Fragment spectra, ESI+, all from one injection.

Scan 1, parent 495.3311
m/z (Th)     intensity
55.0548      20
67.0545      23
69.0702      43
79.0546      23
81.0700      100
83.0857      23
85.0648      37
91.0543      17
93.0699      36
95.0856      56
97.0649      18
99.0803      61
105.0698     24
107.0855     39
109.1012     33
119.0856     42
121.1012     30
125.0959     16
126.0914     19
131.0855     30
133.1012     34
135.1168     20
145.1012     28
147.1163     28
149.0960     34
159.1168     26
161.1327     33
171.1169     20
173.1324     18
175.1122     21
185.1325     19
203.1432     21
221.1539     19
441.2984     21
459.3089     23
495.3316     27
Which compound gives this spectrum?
The ion is C28H47O7+. Estimated probability 0.99. Retention time: 4.9 min.
Peaks:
55.0548 = C4H7+
67.0545 = C5H7+
69.0702 = C5H9+
79.0546 = C6H7+
81.0700 = C6H9+
83.0857 = C6H11+
85.0648 = C5H9O+
91.0543 = C7H7+
93.0699 = C7H9+
95.0856 = C7H11+
97.0649 = C6H9O+
99.0803 = C6H11O+
105.0698 = C8H9+
107.0855 = C8H11+
109.1012 = C8H13+
119.0856 = C9H11+
121.1012 = C9H13+
125.0959 = C8H13O+
131.0855 = C10H11+
133.1012 = C10H13+
135.1168 = C10H15+
145.1012 = C11H13+
147.1163 = C11H15+
149.0960 = C10H13O+
159.1168 = C12H15+
161.1327 = C12H17+
171.1169 = C13H15+
173.1324 = C13H17+
175.1122 = C12H15O+
185.1325 = C14H17+
203.1432 = C14H19O+
221.1539 = C14H21O2+
441.2984 = C28H41O4+
459.3089 = C28H43O5+
495.3316 = precursor
Structure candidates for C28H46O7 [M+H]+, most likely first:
0.10 Pladienolide A, CCC(O)C(C)C1OC1CC(C)C=CC=C(C)C1OC(=O)CC(O)CCC(C)(O)C(O)C=CC1C
0.07 CCC(O)C(C)C1OC1CC(C)C=CC=CC1OC(=O)C(C)C(O)CCC(C)(O)C(O)C=CC1C
0.04 CCC(O)C(C)C1OC1CC(C)(O)C=CC=C(C)C1OC(=O)CC(O)CCC(C)(O)CC=CC1C
0.03 CCC(O)C(C)C1OC1CC(C)C=CC=C(C)C1OC(=O)CC(O)CCC(C)(O)CCC(=O)C1C
0.76 none of these

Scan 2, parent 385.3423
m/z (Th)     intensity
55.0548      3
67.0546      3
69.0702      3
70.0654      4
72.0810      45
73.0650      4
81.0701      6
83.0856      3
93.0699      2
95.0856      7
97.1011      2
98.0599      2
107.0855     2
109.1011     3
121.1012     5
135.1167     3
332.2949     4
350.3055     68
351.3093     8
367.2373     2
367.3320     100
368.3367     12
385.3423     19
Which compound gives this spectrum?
Ion C22H45N2O3+, likely [M+H]+ of C22H44N2O3; structure open. Estimated probability 0.98. Retention time: 4.9 min.
Peaks:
72.0810 = C4H10N+
81.0701 = C6H9+
95.0856 = C7H11+
121.1012 = C9H13+
350.3055 = C22H40NO2+
367.3320 = C22H43N2O2+
385.3423 = precursor

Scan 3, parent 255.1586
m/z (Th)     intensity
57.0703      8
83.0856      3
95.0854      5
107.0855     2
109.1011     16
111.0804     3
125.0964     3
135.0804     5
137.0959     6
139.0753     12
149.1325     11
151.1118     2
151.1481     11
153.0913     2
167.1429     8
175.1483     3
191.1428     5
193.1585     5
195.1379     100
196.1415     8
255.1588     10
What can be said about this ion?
The ion is C14H23O4+. Estimated probability 0.99. Retention time: 4.7 min.
Peaks:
57.0703 = C4H9+
95.0854 = C7H11+
109.1011 = C8H13+
135.0804 = C9H11O+
137.0959 = C9H13O+
139.0753 = C8H11O2+
149.1325 = C11H17+
151.1481 = C11H19+
167.1429 = C11H19O+
191.1428 = C13H19O+
193.1585 = C13H21O+
195.1379 = C12H19O2+
255.1588 = precursor

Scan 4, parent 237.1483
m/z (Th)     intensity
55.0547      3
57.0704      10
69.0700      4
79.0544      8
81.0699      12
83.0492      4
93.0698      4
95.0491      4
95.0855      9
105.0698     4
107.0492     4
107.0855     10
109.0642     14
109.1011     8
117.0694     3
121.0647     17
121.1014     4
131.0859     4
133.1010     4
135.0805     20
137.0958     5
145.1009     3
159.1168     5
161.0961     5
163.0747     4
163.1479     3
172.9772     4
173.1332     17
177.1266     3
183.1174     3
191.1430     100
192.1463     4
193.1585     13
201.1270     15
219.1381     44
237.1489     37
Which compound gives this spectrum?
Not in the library, but it fragments like Quadrone (CC1(C)CC23C4COC(=O)C2CCC1C3CC4=O) offset by -12.0000 = -C. Ion C14H21O3+, neutral C14H20O3. Treat the relationship as a lead only. Retention time: 4.8 min.
Peaks:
69.0700 = C5H9+
79.0544 = C6H7+
81.0699 = C6H9+
83.0492 = C5H7O+
93.0698 = C7H9+
95.0491 = C6H7O+
95.0855 = C7H11+
105.0698 = C8H9+
107.0492 = C7H7O+
107.0855 = C8H11+
109.0642 = C7H9O+
109.1011 = C8H13+
117.0694 = C9H9+
121.0647 = C8H9O+
121.1014 = C9H13+
131.0859 = C10H11+
133.1010 = C10H13+
135.0805 = C9H11O+
145.1009 = C11H13+
159.1168 = C12H15+
161.0961 = C11H13O+
163.1479 = C12H19+
173.1332 = C13H17+
177.1266 = C12H17O+
191.1430 = C13H19O+
201.1270 = C14H17O+
219.1381 = C14H19O2+
237.1489 = precursor

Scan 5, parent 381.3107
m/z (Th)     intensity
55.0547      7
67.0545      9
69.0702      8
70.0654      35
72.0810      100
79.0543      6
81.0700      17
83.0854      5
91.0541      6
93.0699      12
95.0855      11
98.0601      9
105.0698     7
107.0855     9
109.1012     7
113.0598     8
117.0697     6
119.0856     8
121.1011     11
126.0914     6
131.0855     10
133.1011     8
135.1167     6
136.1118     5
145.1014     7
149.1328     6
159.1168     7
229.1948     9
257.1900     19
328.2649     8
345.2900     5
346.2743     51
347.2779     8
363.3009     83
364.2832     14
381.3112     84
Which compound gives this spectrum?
Ion C22H41N2O3+, likely [M+H]+ of C22H40N2O3; structure open. Estimated probability 0.88. Retention time: 4.7 min.
Peaks:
55.0547 = C4H7+
67.0545 = C5H7+
69.0702 = C5H9+
70.0654 = C4H8N+
72.0810 = C4H10N+
79.0543 = C6H7+
81.0700 = C6H9+
83.0854 = C6H11+
91.0541 = C7H7+
93.0699 = C7H9+
95.0855 = C7H11+
98.0601 = C5H8NO+
105.0698 = C8H9+
107.0855 = C8H11+
109.1012 = C8H13+
113.0598 = C6H9O2+
117.0697 = C9H9+
119.0856 = C9H11+
121.1011 = C9H13+
126.0914 = C7H12NO+
131.0855 = C10H11+
133.1011 = C10H13+
135.1167 = C10H15+
136.1118 = C9H14N+
145.1014 = C11H13+
149.1328 = C11H17+
159.1168 = C12H15+
328.2649 = C22H34NO+
345.2900 = C22H37N2O+
346.2743 = C22H36NO2+
363.3009 = C22H39N2O2+
364.2832 = C22H38NO3+
381.3112 = precursor
Structure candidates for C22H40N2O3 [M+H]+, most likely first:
0.10 CCCCCC(O)C=CC1CCC(=O)C1CCCCC(=O)NCCCCN (in silico)
0.90 none of these

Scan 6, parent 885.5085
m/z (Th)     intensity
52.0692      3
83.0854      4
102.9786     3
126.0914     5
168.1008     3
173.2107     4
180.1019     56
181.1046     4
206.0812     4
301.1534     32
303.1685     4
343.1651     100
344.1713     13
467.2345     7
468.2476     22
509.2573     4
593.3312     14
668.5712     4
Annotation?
Unknown. Retention time: 4.7 min.

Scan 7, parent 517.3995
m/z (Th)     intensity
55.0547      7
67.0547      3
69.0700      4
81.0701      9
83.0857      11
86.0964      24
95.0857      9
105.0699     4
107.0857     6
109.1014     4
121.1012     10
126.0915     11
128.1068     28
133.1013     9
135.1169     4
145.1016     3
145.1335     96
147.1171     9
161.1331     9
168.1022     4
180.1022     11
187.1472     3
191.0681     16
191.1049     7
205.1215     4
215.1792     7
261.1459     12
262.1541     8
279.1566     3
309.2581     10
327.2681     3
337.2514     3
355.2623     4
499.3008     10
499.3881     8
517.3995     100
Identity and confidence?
Ion C31H53N2O4+, likely [M+H]+ of C31H52N2O4; structure open. Estimated probability 0.86. Retention time: 4.9 min.
Peaks:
55.0547 = C4H7+
69.0700 = C5H9+
81.0701 = C6H9+
83.0857 = C6H11+
86.0964 = C5H12N+
95.0857 = C7H11+
105.0699 = C8H9+
107.0857 = C8H11+
121.1012 = C9H13+
126.0915 = C7H12NO+
128.1068 = C7H14NO+
133.1013 = C10H13+
135.1169 = C10H15+
145.1335 = C7H17N2O+
147.1171 = C11H15+
161.1331 = C12H17+
180.1022 = C10H14NO2+
215.1792 = C16H23+
309.2581 = C23H33+
499.3881 = C31H51N2O3+
517.3995 = precursor
Structure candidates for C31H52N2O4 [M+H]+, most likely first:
0.14 CC(=O)NCCCCCNC(=O)CCC(C)C1CCC2C3CCC4CC(O)CCC4(C)C3CC(=O)C12C (in silico)
0.04 CC(=O)NCCCCCNC(=O)CCC(C)C1CCC2C3C(O)CC4CC(=O)CCC4(C)C3CCC12C (in silico)
0.82 none of these

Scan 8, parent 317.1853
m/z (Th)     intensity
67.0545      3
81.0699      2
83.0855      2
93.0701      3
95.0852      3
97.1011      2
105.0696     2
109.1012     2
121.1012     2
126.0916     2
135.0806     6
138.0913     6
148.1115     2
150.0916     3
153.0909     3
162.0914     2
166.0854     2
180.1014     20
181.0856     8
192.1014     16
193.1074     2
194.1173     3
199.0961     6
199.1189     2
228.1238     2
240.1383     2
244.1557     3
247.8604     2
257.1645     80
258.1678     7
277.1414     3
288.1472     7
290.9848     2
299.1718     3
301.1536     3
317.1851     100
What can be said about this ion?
Ion C18H25N2O3+, likely [M+H]+ of C18H24N2O3; structure open. Estimated probability 0.94. Retention time: 4.8 min.
Peaks:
135.0806 = C9H11O+
138.0913 = C8H12NO+
150.0916 = C9H12NO+
153.0909 = C9H13O2+
180.1014 = C10H14NO2+
181.0856 = C10H13O3+
192.1014 = C11H14NO2+
194.1173 = C11H16NO2+
257.1645 = C16H21N2O+
317.1851 = precursor

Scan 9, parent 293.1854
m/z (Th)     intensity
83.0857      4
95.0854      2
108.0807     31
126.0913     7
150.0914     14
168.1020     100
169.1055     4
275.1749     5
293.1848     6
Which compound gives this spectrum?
The ion is C16H25N2O3+. Estimated probability 0.98. Retention time: 4.9 min.
Peaks:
108.0807 = C7H10N+
126.0913 = C7H12NO+
150.0914 = C9H12NO+
168.1020 = C9H14NO2+
275.1749 = C16H23N2O2+
293.1848 = precursor

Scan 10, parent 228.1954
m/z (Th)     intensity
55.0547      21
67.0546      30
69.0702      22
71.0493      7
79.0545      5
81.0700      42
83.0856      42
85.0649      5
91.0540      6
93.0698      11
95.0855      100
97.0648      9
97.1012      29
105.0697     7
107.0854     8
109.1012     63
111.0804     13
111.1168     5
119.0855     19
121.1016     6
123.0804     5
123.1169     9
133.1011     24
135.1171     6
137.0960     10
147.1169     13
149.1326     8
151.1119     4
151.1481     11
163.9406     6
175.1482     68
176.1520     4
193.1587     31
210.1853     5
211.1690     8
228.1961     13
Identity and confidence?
The ion is C13H26NO2+. Likely class: Fatty Acyls. Estimated probability 1.00. Retention time: 4.7 min.
Peaks:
55.0547 = C4H7+
67.0546 = C5H7+
69.0702 = C5H9+
71.0493 = C4H7O+
79.0545 = C6H7+
81.0700 = C6H9+
83.0856 = C6H11+
85.0649 = C5H9O+
91.0540 = C7H7+
93.0698 = C7H9+
95.0855 = C7H11+
97.0648 = C6H9O+
97.1012 = C7H13+
105.0697 = C8H9+
107.0854 = C8H11+
109.1012 = C8H13+
111.0804 = C7H11O+
111.1168 = C8H15+
119.0855 = C9H11+
121.1016 = C9H13+
123.0804 = C8H11O+
123.1169 = C9H15+
133.1011 = C10H13+
135.1171 = C10H15+
147.1169 = C11H15+
149.1326 = C11H17+
151.1119 = C10H15O+
151.1481 = C11H19+
175.1482 = C13H19+
193.1587 = C13H21O+
210.1853 = C13H24NO+
211.1690 = C13H23O2+
228.1961 = precursor

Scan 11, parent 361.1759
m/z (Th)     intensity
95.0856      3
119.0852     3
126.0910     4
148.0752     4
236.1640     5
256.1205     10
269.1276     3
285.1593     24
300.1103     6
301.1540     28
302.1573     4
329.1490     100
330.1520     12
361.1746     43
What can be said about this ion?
The ion is C19H25N2O5+. Estimated probability 0.97. Retention time: 4.8 min.
Peaks:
236.1640 = C14H22NO2+
256.1205 = C15H16N2O2+•
285.1593 = C17H21N2O2+
301.1540 = C17H21N2O3+
329.1490 = C18H21N2O4+
361.1746 = precursor

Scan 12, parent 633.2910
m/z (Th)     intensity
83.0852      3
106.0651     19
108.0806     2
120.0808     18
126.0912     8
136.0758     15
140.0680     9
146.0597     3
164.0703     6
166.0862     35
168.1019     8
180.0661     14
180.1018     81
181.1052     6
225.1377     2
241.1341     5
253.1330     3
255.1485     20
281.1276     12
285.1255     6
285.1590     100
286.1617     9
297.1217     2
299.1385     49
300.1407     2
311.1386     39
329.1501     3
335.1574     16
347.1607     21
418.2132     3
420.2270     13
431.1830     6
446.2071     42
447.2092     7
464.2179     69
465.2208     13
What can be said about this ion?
The ion is C34H41N4O8+. Likely class: Tetrapyrroles and derivatives. Estimated probability 0.92. Retention time: 4.9 min.
Peaks:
106.0651 = C7H8N+
120.0808 = C8H10N+
126.0912 = C7H12NO+
136.0758 = C8H10NO+
164.0703 = C9H10NO2+
166.0862 = C9H12NO2+
168.1019 = C9H14NO2+
180.0661 = C9H10NO3+
180.1018 = C10H14NO2+
241.1341 = C15H17N2O+
255.1485 = C16H19N2O+
281.1276 = C17H17N2O2+
285.1590 = C17H21N2O2+
299.1385 = C17H19N2O3+
311.1386 = C18H19N2O3+
347.1607 = C18H23N2O5+
420.2270 = C25H30N3O3+
446.2071 = C26H28N3O4+
464.2179 = C26H30N3O5+

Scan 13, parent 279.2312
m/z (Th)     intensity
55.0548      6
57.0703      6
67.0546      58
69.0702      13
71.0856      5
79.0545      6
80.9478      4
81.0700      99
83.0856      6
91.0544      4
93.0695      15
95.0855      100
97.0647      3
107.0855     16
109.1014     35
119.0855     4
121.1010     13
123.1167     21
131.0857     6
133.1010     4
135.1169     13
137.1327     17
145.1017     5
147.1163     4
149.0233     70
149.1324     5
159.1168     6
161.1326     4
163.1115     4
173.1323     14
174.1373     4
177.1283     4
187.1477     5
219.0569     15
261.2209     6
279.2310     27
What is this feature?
The ion is C18H31O2+. Likely class: Fatty Acyls. Estimated probability 1.00. Retention time: 4.9 min.
Peaks:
55.0548 = C4H7+
57.0703 = C4H9+
67.0546 = C5H7+
69.0702 = C5H9+
71.0856 = C5H11+
79.0545 = C6H7+
81.0700 = C6H9+
83.0856 = C6H11+
91.0544 = C7H7+
93.0695 = C7H9+
95.0855 = C7H11+
107.0855 = C8H11+
109.1014 = C8H13+
121.1010 = C9H13+
123.1167 = C9H15+
131.0857 = C10H11+
133.1010 = C10H13+
135.1169 = C10H15+
137.1327 = C10H17+
145.1017 = C11H13+
147.1163 = C11H15+
149.1324 = C11H17+
161.1326 = C12H17+
261.2209 = C18H29O+
279.2310 = precursor

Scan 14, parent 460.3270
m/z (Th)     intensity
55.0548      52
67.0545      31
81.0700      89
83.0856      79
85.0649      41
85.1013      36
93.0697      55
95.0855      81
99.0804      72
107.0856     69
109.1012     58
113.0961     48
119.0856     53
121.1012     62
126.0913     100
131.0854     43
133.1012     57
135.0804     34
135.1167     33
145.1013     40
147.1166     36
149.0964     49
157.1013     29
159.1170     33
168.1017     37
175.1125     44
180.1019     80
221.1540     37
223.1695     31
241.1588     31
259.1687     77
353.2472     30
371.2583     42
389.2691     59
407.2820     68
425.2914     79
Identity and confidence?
The ion is C24H46NO7+. Estimated probability 0.99. Retention time: 4.7 min.
Peaks:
55.0548 = C4H7+
67.0545 = C5H7+
81.0700 = C6H9+
83.0856 = C6H11+
85.0649 = C5H9O+
85.1013 = C6H13+
93.0697 = C7H9+
95.0855 = C7H11+
99.0804 = C6H11O+
107.0856 = C8H11+
109.1012 = C8H13+
113.0961 = C7H13O+
119.0856 = C9H11+
121.1012 = C9H13+
131.0854 = C10H11+
133.1012 = C10H13+
135.0804 = C9H11O+
135.1167 = C10H15+
145.1013 = C11H13+
147.1166 = C11H15+
149.0964 = C10H13O+
157.1013 = C12H13+
159.1170 = C12H15+
168.1017 = C9H14NO2+
175.1125 = C12H15O+
180.1019 = C10H14NO2+
221.1540 = C14H21O2+
223.1695 = C14H23O2+
241.1588 = C17H21O+
371.2583 = C24H35O3+
389.2691 = C24H37O4+
425.2914 = C24H41O6+

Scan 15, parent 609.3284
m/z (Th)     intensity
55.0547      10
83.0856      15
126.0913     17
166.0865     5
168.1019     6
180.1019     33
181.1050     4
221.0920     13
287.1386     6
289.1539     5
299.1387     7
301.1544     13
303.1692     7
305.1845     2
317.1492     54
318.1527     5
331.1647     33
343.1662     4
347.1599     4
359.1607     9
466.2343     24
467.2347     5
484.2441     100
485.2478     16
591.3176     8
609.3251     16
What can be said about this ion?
Ion C33H45N4O7+, likely [M+H]+ of C33H44N4O7; structure open. Likely class: Tetrapyrroles and derivatives. Estimated probability 0.94. Retention time: 4.7 min.
Peaks:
55.0547 = C4H7+
83.0856 = C6H11+
126.0913 = C7H12NO+
166.0865 = C9H12NO2+
168.1019 = C9H14NO2+
180.1019 = C10H14NO2+
221.0920 = C11H13N2O3+
287.1386 = C16H19N2O3+
289.1539 = C16H21N2O3+
299.1387 = C17H19N2O3+
301.1544 = C17H21N2O3+
303.1692 = C17H23N2O3+
317.1492 = C17H21N2O4+
331.1647 = C18H23N2O4+
347.1599 = C18H23N2O5+
359.1607 = C19H23N2O5+
466.2343 = C26H32N3O5+
484.2441 = C26H34N3O6+
591.3176 = C33H43N4O6+
609.3251 = precursor

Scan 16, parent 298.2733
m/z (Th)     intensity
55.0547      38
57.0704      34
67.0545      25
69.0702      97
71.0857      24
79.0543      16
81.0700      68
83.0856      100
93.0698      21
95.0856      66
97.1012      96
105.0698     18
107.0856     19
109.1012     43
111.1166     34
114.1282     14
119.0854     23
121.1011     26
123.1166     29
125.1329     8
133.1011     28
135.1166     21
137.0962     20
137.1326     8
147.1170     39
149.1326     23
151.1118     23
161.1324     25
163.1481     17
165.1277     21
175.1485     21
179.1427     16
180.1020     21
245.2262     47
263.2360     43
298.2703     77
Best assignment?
The ion is C18H36NO2+. Estimated probability 1.00. Retention time: 4.8 min.
Peaks:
55.0547 = C4H7+
57.0704 = C4H9+
67.0545 = C5H7+
69.0702 = C5H9+
71.0857 = C5H11+
79.0543 = C6H7+
81.0700 = C6H9+
83.0856 = C6H11+
93.0698 = C7H9+
95.0856 = C7H11+
97.1012 = C7H13+
105.0698 = C8H9+
107.0856 = C8H11+
109.1012 = C8H13+
111.1166 = C8H15+
114.1282 = C7H16N+
119.0854 = C9H11+
121.1011 = C9H13+
123.1166 = C9H15+
125.1329 = C9H17+
133.1011 = C10H13+
135.1166 = C10H15+
137.0962 = C9H13O+
137.1326 = C10H17+
147.1170 = C11H15+
149.1326 = C11H17+
151.1118 = C10H15O+
161.1324 = C12H17+
163.1481 = C12H19+
245.2262 = C18H29+
263.2360 = C18H31O+

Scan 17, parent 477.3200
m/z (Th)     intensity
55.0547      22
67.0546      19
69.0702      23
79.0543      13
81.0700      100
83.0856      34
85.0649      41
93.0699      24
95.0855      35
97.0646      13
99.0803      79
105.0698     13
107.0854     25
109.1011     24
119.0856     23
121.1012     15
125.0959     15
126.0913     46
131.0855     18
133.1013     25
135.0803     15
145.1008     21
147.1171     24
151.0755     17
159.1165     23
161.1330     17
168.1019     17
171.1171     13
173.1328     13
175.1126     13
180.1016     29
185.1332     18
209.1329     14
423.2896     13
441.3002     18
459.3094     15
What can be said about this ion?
The ion is C28H45O6+. Likely class: Prenol lipids. Estimated probability 1.00. Retention time: 4.7 min.
Peaks:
55.0547 = C4H7+
67.0546 = C5H7+
69.0702 = C5H9+
79.0543 = C6H7+
81.0700 = C6H9+
83.0856 = C6H11+
85.0649 = C5H9O+
93.0699 = C7H9+
95.0855 = C7H11+
97.0646 = C6H9O+
99.0803 = C6H11O+
105.0698 = C8H9+
107.0854 = C8H11+
109.1011 = C8H13+
119.0856 = C9H11+
121.1012 = C9H13+
125.0959 = C8H13O+
131.0855 = C10H11+
133.1013 = C10H13+
135.0803 = C9H11O+
145.1008 = C11H13+
147.1171 = C11H15+
151.0755 = C9H11O2+
159.1165 = C12H15+
161.1330 = C12H17+
171.1171 = C13H15+
173.1328 = C13H17+
175.1126 = C12H15O+
185.1332 = C14H17+
209.1329 = C16H17+
423.2896 = C28H39O3+
441.3002 = C28H41O4+
459.3094 = C28H43O5+

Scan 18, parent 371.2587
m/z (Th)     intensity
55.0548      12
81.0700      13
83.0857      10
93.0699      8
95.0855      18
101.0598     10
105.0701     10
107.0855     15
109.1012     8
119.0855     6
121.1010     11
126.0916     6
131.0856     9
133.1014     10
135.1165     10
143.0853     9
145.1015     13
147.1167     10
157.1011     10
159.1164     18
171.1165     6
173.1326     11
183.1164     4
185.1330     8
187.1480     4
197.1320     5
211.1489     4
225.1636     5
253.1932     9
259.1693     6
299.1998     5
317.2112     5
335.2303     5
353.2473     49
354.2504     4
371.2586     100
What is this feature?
The ion is C24H35O3+. Likely class: Steroids and steroid derivatives. Possibly formed in the source. Estimated probability 1.00. Retention time: 4.8 min.
Peaks:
55.0548 = C4H7+
81.0700 = C6H9+
83.0857 = C6H11+
93.0699 = C7H9+
95.0855 = C7H11+
101.0598 = C5H9O2+
105.0701 = C8H9+
107.0855 = C8H11+
109.1012 = C8H13+
119.0855 = C9H11+
121.1010 = C9H13+
131.0856 = C10H11+
133.1014 = C10H13+
135.1165 = C10H15+
143.0853 = C11H11+
145.1015 = C11H13+
147.1167 = C11H15+
157.1011 = C12H13+
159.1164 = C12H15+
171.1165 = C13H15+
173.1326 = C13H17+
183.1164 = C14H15+
185.1330 = C14H17+
187.1480 = C14H19+
197.1320 = C15H17+
211.1489 = C16H19+
225.1636 = C17H21+
259.1693 = C17H23O2+
299.1998 = C20H27O2+
317.2112 = C20H29O3+
353.2473 = C24H33O2+
371.2586 = precursor

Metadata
Organism: Homo sapiens
Acquired on: Q Exactive
Preparation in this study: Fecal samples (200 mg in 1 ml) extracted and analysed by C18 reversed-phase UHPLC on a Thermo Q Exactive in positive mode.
Treatment: stored dry (no buffer)
Material: stool
Method: C18 RP UHPLC positive, Q Exactive
Project: Neurogerm Core buffer-stored samples.
